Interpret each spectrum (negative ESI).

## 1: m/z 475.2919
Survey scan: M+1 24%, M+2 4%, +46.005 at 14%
over 50% at m/z 475.2913 [C24H43O9- precursor].
15 to 50% at m/z 89.0243 [C3H5O3-], 295.2278 [C18H31O3-], 313.2386 [C18H33O4-].
4 to 15% at m/z 101.0243 [C4H5O3-], 113.0244 [C5H5O3-], 119.0349 [C4H7O4-], 171.1025 [C9H15O3-], 277.2170 [C18H29O2-].
up to 4% at m/z 154.0617.
Assignment: Ion C24H43O9-, likely [M-H]- of C24H44O9; structure open. Eluted at 1.1 min. Energy setting: 30.
Candidates for C24H44O9 [M-H]-, with the chance of each: CCCCCC=CCC(OC1OC(CO)C(O)C(O)C1O)C(O)CCCCCCCC(=O)O (in silico): 7% | CCCCCC=CCC(O)C(CCCCCCCC(=O)O)OC1OC(CO)C(O)C(O)C1O (in silico): 3% | not listed: 90%

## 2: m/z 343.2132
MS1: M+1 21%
over 50% at m/z 171.1026 [C9H15O3-], 201.1133 [C10H17O4-], 343.2128 [C18H31O6- precursor].
15 to 50% at m/z 125.0967 [C8H13O-], 185.1179 [C10H17O3-], 195.1024 [C11H15O3-], 197.1180 [C11H17O3-], 209.1184 [C12H17O3-], 213.1132 [C11H17O4-], 307.1917 [C18H27O4-].
Assignment: Ion formula C18H31O6-; adduct and structure open. Eluted at 1.0 min. Energy setting: 30.

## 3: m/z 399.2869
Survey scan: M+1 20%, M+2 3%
over 50% at m/z 127.0511 [C5H7N2O2-], 145.0618 [C5H9N2O3-], 337.2863 [C20H37N2O2-], 399.2861 [C21H39N2O5- precursor].
15 to 50% at m/z 78.9589, 154.0620, 205.1082 [C9H17O5-], 331.2483 [C18H35O5-], 355.1667.
4 to 15% at m/z 381.2759 [C21H37N2O4-].
Assignment: Ion C21H39N2O5-, likely [M-H]- of C21H40N2O5; structure open. Likely class: Carboxylic acids and derivatives. Eluted at 1.0 min. Energy setting: 30.
Candidates for C21H40N2O5 [M-H]-, with the chance of each: NC(=O)CCC(NC(=O)CCCCCCCCCCCCCCCO)C(=O)O (in silico): 5% | CCCCCCCCC(O)CCCCCCC(=O)NC(CCC(N)=O)C(=O)O (in silico): 4% | CCCCCCC(O)CCCCCCCCC(=O)NC(CCC(N)=O)C(=O)O (in silico): 3% | not listed: 88%

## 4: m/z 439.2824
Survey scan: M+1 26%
over 50% at m/z 127.0512 [C5H7N2O2-], 145.0617 [C5H9N2O3-], 439.2812 [C23H39N2O6- precursor].
15 to 50% at m/z 89.0243 [C3H5O3-].
4 to 15% at m/z 109.0407 [C5H5N2O-], 128.0352 [C5H6NO3-], 237.1607 [C13H21N2O2-], 289.2285 [C18H29N2O-], 421.2710 [C23H37N2O5-].
up to 4% at m/z 267.1710.
Assignment: Ion C23H39N2O6-, likely [M-H]- of C23H40N2O6; structure open. Eluted at 0.9 min. Energy setting: 30.

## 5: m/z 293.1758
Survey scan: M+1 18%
over 50% at m/z 221.1547 [C14H21O2-], 236.1056 [C13H16O4-•].
15 to 50% at m/z 220.1470 [C14H20O2-•].
4 to 15% at m/z 89.0241 [C3H5O3-].
Assignment: Ion C17H25O4-, likely [M-H]- of C17H26O4; structure open. Eluted at 0.5 min. Energy setting: 30.
Candidates for C17H26O4 [M-H]-, with the chance of each: CC(C)(C)C1=CC(O)(CCC(=O)O)C=C(C(C)(C)C)C1=O: 36% | CCOC(=O)C1=CC(O)(C(C)(C)C)C(=O)C(C(C)(C)C)=C1: 4% | (3,5-ditert-butyl-4-hydroxyphenyl) 3-hydroxypropanoate, CC(C)(C)c1cc(OC(=O)CCO)cc(C(C)(C)C)c1O: 4% | not listed: 56%

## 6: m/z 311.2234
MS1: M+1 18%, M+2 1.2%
over 50% at m/z 171.1025 [C9H15O3-], 293.2122 [C18H29O3-], 311.2228 [C18H31O4- precursor].
15 to 50% at m/z 237.1862 [C15H25O2-], 275.2016 [C18H27O2-].
4 to 15% at m/z 139.1128 [C9H15O-], 211.1339 [C12H19O3-], 225.1496 [C13H21O3-], 249.1859 [C16H25O2-], 267.1961 [C16H27O3-].
Assignment: Ion formula C18H31O4-; adduct and structure open. May be an in-source fragment. Eluted at 0.9 min. Energy setting: 30.

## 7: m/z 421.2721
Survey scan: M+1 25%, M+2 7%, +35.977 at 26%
over 50% at m/z 127.0512 [C5H7N2O2-], 145.0618 [C5H9N2O3-], 421.2709 [C23H37N2O5- precursor].
15 to 50% at m/z 128.0352 [C5H6NO3-].
4 to 15% at m/z 109.0406 [C5H5N2O-], 125.0716 [C6H9N2O-], 154.0618, 341.2596 [C22H33N2O-], 375.2478, 403.2607 [C23H35N2O4-].
Assignment: Ion C23H37N2O5-, likely [M-H]- of C23H38N2O5; structure open. Likely class: Carboxylic acids and derivatives. Eluted at 1.0 min. Energy setting: 30.

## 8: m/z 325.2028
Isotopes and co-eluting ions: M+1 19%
over 50% at m/z 171.1023 [C9H15O3-], 209.1184 [C12H17O3-], 257.1761 [C14H25O4-], 307.1910 [C18H27O4-], 325.2031 [C18H29O5- precursor].
15 to 50% at m/z 125.0970 [C8H13O-], 145.0619, 195.1024 [C11H15O3-], 263.2023 [C17H27O2-], 289.1822 [C18H25O3-].
Assignment: Ion formula C18H29O5-; adduct and structure open. Eluted at 1.0 min. Energy setting: 30.

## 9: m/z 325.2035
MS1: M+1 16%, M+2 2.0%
over 50% at m/z 289.1810 [C18H25O3-], 325.2021 [C18H29O5- precursor].
15 to 50% at m/z 109.0658 [C7H9O-], 171.1025 [C9H15O3-], 183.1025 [C10H15O3-], 197.1183 [C11H17O3-], 209.1182 [C12H17O3-], 223.1339 [C13H19O3-], 237.1497 [C14H21O3-], 307.1919 [C18H27O4-].
Assignment: Ion formula C18H29O5-; adduct and structure open. Eluted at 0.9 min. Energy setting: 30.

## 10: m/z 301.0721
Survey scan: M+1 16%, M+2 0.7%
over 50% at m/z 301.0717 [C16H13O6- precursor].
15 to 50% at m/z 242.0587 [C14H10O4-•], 269.0459 [C15H9O5-].
4 to 15% at m/z 211.0400 [C13H7O3-], 241.0507 [C14H9O4-], 283.0607 [C16H11O5-].
up to 4% at m/z 151.0396 [C8H7O3-], 166.0270 [C8H6O4-•], 224.0476 [C14H8O3-•], 225.0557 [C14H9O3-].
Assignment: Ion formula C16H13O6-; adduct and structure open. Eluted at 1.0 min. Energy setting: 30.

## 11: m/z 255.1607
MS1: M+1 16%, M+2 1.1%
over 50% at m/z 83.0501 [C5H7O-], 111.0450 [C6H7O2-], 111.0815 [C7H11O-], 113.0970 [C7H13O-], 139.1126 [C9H15O-], 175.1492 [C13H19-].
15 to 50% at m/z 85.0292 [C4H5O2-], 99.0812 [C6H11O-], 129.0553 [C6H9O3-], 129.0918 [C7H13O2-].
Assignment: Ion C14H23O4-, likely [M-H]- of C14H24O4; structure open. Eluted at 1.0 min. Energy setting: 30.

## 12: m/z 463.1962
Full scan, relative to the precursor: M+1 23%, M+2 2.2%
over 50% at m/z 112.9855 [C2H2NaO4-].
15 to 50% at m/z 135.0451 [C8H7O2-], 301.0725.
4 to 15% at m/z 89.0245 [C3H5O3-], 133.0507 [C5H9O4-], 149.0455 [C5H9O5-].
Assignment: Ion formula C22H32NaO9-; adduct and structure open. This ion alone may not settle the call. Eluted at 0.8 min. Energy setting: 30.

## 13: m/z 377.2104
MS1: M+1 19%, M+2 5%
over 50% at m/z 78.9589 [O3P-].
4 to 15% at m/z 96.9696 [H2O4P-].
Assignment: Ion C18H34O6P-, likely [M-H]- of C18H35O6P; structure open. Eluted at 1.0 min. Energy setting: 30.
Candidates for C18H35O6P [M-H]-, with the chance of each: 12-phosphonooxy-(9E)-octadecenoate, CCCCCCC(CC=CCCCCCCCC(=O)O)OP(=O)(O)O: 10% | phosphono (Z,12R)-12-hydroxyoctadec-9-enoate, CCCCCCC(O)CC=CCCCCCCCC(=O)OP(=O)(O)O: 9% | not listed: 81%

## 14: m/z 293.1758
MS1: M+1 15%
over 50% at m/z 221.1547 [C14H21O2-], 236.1054 [C13H16O4-•].
15 to 50% at m/z 220.1469 [C14H20O2-•].
4 to 15% at m/z 89.0241 [C3H5O3-], 192.1158.
up to 4% at m/z 277.8187, 285.9029.
Assignment: Ion C17H25O4-, likely [M-H]- of C17H26O4; structure open. Eluted at 0.3 min. Energy setting: 30.
Candidates for C17H26O4 [M-H]-, with the chance of each: CC(C)(C)C1=CC(O)(CCC(=O)O)C=C(C(C)(C)C)C1=O: 36% | CCOC(=O)C1=CC(O)(C(C)(C)C)C(=O)C(C(C)(C)C)=C1: 4% | (3,5-ditert-butyl-4-hydroxyphenyl) 3-hydroxypropanoate, CC(C)(C)c1cc(OC(=O)CCO)cc(C(C)(C)C)c1O: 4% | not listed: 56%

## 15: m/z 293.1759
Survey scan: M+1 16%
over 50% at m/z 221.1547 [C14H21O2-], 236.1055 [C13H16O4-•].
15 to 50% at m/z 220.1467 [C14H20O2-•].
up to 4% at m/z 75.0793, 80.0118, 89.0240, 125.8874.
Assignment: Ion C17H25O4-, likely [M-H]- of C17H26O4; structure open. Eluted at 0.1 min. Energy setting: 30.
Candidates for C17H26O4 [M-H]-, with the chance of each: CC(C)(C)C1=CC(O)(CCC(=O)O)C=C(C(C)(C)C)C1=O: 36% | CCOC(=O)C1=CC(O)(C(C)(C)C)C(=O)C(C(C)(C)C)=C1: 4% | (3,5-ditert-butyl-4-hydroxyphenyl) 3-hydroxypropanoate, CC(C)(C)c1cc(OC(=O)CCO)cc(C(C)(C)C)c1O: 4% | not listed: 56%

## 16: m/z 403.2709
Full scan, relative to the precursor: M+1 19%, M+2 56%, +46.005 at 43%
over 50% at m/z 89.0243 [C3H5O3-], 403.2704 [C21H39O7- precursor].
15 to 50% at m/z 171.1026 [C9H15O3-], 229.1444 [C12H21O4-], 329.2332 [C18H33O5-].
4 to 15% at m/z 201.1131 [C10H17O4-], 211.1343 [C12H19O3-], 293.2124 [C18H29O3-], 303.1815 [C15H27O6-], 311.2233 [C18H31O4-].
Assignment: Ion formula C21H39O7-; adduct and structure open. Likely class: Fatty Acyls. Eluted at 0.9 min. Energy setting: 30.

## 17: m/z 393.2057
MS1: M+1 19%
over 50% at m/z 78.9589 [O3P-].
15 to 50% at m/z 96.9695 [H2O4P-].
4 to 15% at m/z 393.2046 [C18H34O7P- precursor].
up to 4% at m/z 333.0761.
Assignment: Ion C18H34O7P-, likely [M-H]- of C18H35O7P; structure open. Eluted at 0.9 min. Energy setting: 30.

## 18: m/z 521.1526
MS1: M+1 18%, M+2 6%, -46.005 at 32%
over 50% at m/z 151.0399 [C8H7O3-].
4 to 15% at m/z 89.0243 [C3H5O3-], 101.0243 [C4H5O3-], 113.0242 [C5H5O3-], 119.0348 [C4H7O4-], 161.0455 [C6H9O5-], 323.0984 [C12H19O10-].
up to 4% at m/z 143.0349, 221.0664.
Assignment: Ion formula C21H29O15-; adduct and structure open. Eluted at 0.7 min. Energy setting: 30.

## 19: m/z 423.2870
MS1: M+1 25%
over 50% at m/z 127.0513 [C5H7N2O2-], 145.0617 [C5H9N2O3-], 423.2867 [C23H39N2O5- precursor].
15 to 50% at m/z 317.2598 [C20H33N2O-], 343.2756 [C22H35N2O-], 361.2862 [C22H37N2O2-].
4 to 15% at m/z 109.0407 [C5H5N2O-], 128.0353 [C5H6NO3-], 405.2762 [C23H37N2O4-].
up to 4% at m/z 237.1608.
Assignment: Ion formula C23H39N2O5-; adduct and structure open. Eluted at 1.1 min. Energy setting: 30.

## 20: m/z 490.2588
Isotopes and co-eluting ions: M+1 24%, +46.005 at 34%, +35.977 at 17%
over 50% at m/z 293.2123 [C18H29O3-].
4 to 15% at m/z 148.8350, 275.2017 [C18H27O2-], 490.2573 [C23H41NO8P- precursor].
up to 4% at m/z 78.9587, 100.9332, 214.0486, 235.1697.
Assignment: Ion formula C23H41NO8P-; adduct and structure open. Eluted at 0.9 min. Energy setting: 30.

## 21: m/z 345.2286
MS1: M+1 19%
over 50% at m/z 345.2282 [C18H33O6- precursor].
15 to 50% at m/z 171.1026 [C9H15O3-], 185.1180 [C10H17O3-], 201.1132 [C10H17O4-].
4 to 15% at m/z 197.1180 [C11H17O3-], 209.1181, 213.1123 [C11H17O4-], 215.1288 [C11H19O4-], 291.1967 [C18H27O3-], 327.2184 [C18H31O5-].
Assignment: Ion C18H33O6-, likely [M-H]- of C18H34O6; structure open. Eluted at 1.0 min. Energy setting: 30.
Candidates for C18H34O6 [M-H]-, with the chance of each: CCCCCC(O)C(O)C1OC1C(O)CCCCCCCC(=O)O: 11% | not listed: 89%

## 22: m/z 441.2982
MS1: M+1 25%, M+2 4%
over 50% at m/z 127.0512 [C5H7N2O2-], 441.2971 [C23H41N2O6- precursor].
15 to 50% at m/z 126.9050, 145.0617 [C5H9N2O3-].
4 to 15% at m/z 128.0352 [C5H6NO3-], 249.1974 [C15H25N2O-], 267.2080 [C15H27N2O2-], 423.2868 [C23H39N2O5-].
up to 4% at m/z 109.0408 [C5H5N2O-], 361.2867 [C22H37N2O2-].
Assignment: Ion C23H41N2O6-, likely [M-H]- of C23H42N2O6; structure open. Likely class: Carboxylic acids and derivatives. Eluted at 0.8 min. Energy setting: 30.

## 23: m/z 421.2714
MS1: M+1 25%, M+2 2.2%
over 50% at m/z 127.0513 [C5H7N2O2-], 145.0617 [C5H9N2O3-], 375.2483, 421.2710 [C23H37N2O5- precursor].
4 to 15% at m/z 109.0408 [C5H5N2O-], 128.0354 [C5H6NO3-], 154.0623, 341.2608 [C22H33N2O-], 359.2714 [C22H35N2O2-], 403.2620 [C23H35N2O4-].
Assignment: Ion C23H37N2O5-, likely [M-H]- of C23H38N2O5; structure open. Likely class: Carboxylic acids and derivatives. Eluted at 1.1 min. Energy setting: 30.

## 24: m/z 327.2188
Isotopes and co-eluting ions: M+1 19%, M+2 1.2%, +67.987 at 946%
over 50% at m/z 327.2177 [C18H31O5- precursor].
15 to 50% at m/z 171.1026 [C9H15O3-], 211.1339 [C12H19O3-], 283.1915 [C16H27O4-], 291.1968 [C18H27O3-], 309.2071 [C18H29O4-].
4 to 15% at m/z 137.0970 [C9H13O-], 201.1133 [C10H17O4-], 229.1443 [C12H21O4-], 265.1813 [C16H25O3-].
Assignment: Ion formula C18H31O5-; adduct and structure open. Likely class: Fatty Acyls. Eluted at 0.8 min. Energy setting: 30.

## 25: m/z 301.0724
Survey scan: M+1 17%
over 50% at m/z 301.0718 [C16H13O6- precursor].
15 to 50% at m/z 269.0457 [C15H9O5-].
4 to 15% at m/z 211.0401 [C13H7O3-], 241.0506 [C14H9O4-], 242.0585 [C14H10O4-•].
up to 4% at m/z 224.0480, 255.0664 [C15H11O4-], 281.0455, 283.0613 [C16H11O5-].
Assignment: Ion formula C16H13O6-; adduct and structure open. Eluted at 0.9 min. Energy setting: 30.

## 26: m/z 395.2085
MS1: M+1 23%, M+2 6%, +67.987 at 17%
over 50% at m/z 287.2017 [C19H27O2-], 331.1915 [C20H27O4-].
4 to 15% at m/z 89.0244 [C3H5O3-], 127.0512, 200.0929, 227.1399.
up to 4% at m/z 114.0558.
Assignment: Ion C21H31O7-, likely [M+HCOO]- of C20H30O5; structure open. Eluted at 0.7 min. Energy setting: 30.
Candidates for C20H30O5 [M+HCOO]-, with the chance of each: Andrographolide, C=C1CCC2C(C)(CO)C(O)CCC2(C)C1CC=C1C(=O)OCC1O: 40% | C=C1CCC2C(C)(CO)C(O)CCC2(C)C1CC(O)C1=CCOC1=O: 7% | C=C1CC(C)(CO)C2CC(O)CCC2(C)C1CC=C1C(=O)OCC1O: 4% | not listed: 49%

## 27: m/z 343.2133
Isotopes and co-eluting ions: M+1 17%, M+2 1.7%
over 50% at m/z 343.2126 [C18H31O6- precursor].
15 to 50% at m/z 171.1025 [C9H15O3-], 201.1132 [C10H17O4-], 209.1183 [C12H17O3-].
4 to 15% at m/z 157.0865 [C8H13O3-], 195.1023 [C11H15O3-], 197.1179 [C11H17O3-], 211.1336 [C12H19O3-], 229.1444 [C12H21O4-], 325.2030 [C18H29O5-].
Assignment: Ion formula C18H31O6-; adduct and structure open. Likely class: Fatty Acyls. Eluted at 0.8 min. Energy setting: 30.

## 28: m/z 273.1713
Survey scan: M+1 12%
over 50% at m/z 85.0292 [C4H5O2-], 115.0398 [C5H7O3-], 127.1132 [C8H15O-], 129.0919 [C7H13O2-], 255.1961.
15 to 50% at m/z 176.9367, 235.8751.
Assignment: Ion formula C14H25O5-; adduct and structure open. Eluted at 1.0 min. Energy setting: 30.

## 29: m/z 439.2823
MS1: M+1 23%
over 50% at m/z 127.0512 [C5H7N2O2-], 145.0617 [C5H9N2O3-], 439.2823 [C23H39N2O6- precursor].
15 to 50% at m/z 89.0239 [C3H5O3-], 128.0348 [C5H6NO3-].
4 to 15% at m/z 172.9827, 222.2123, 327.2180 [C18H31O5-], 351.3920, 421.2708 [C23H37N2O5-].
Assignment: Ion C23H39N2O6-, likely [M-H]- of C23H40N2O6; structure open. Likely class: Carboxylic acids and derivatives. Eluted at 1.0 min. Energy setting: 30.

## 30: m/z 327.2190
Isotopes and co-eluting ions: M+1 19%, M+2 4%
over 50% at m/z 197.1183 [C11H17O3-], 327.2178 [C18H31O5- precursor].
15 to 50% at m/z 171.1026 [C9H15O3-], 185.1183 [C10H17O3-], 201.1132 [C10H17O4-], 209.1182 [C12H17O3-], 291.1967 [C18H27O3-], 309.2072 [C18H29O4-].
4 to 15% at m/z 129.0921 [C7H13O2-], 183.1026 [C10H15O3-].
Assignment: Ion formula C18H31O5-; adduct and structure open. Eluted at 1.0 min. Energy setting: 30.

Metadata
Species: Helicoverpa armigera
Acquired on: Thermo Fusion Tribrid Orbitrap
Preparation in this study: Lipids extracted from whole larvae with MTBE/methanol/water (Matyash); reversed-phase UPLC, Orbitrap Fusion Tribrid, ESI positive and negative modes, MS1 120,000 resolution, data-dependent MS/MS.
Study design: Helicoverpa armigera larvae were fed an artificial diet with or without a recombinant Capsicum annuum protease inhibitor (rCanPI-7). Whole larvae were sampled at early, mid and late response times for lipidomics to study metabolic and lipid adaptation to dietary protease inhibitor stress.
Time: late response (48 h)
Medium: artificial diet
Method: negative mode
Material: whole larvae
Treatment: artificial diet with rCanPI-7 protease inhibitor
Project: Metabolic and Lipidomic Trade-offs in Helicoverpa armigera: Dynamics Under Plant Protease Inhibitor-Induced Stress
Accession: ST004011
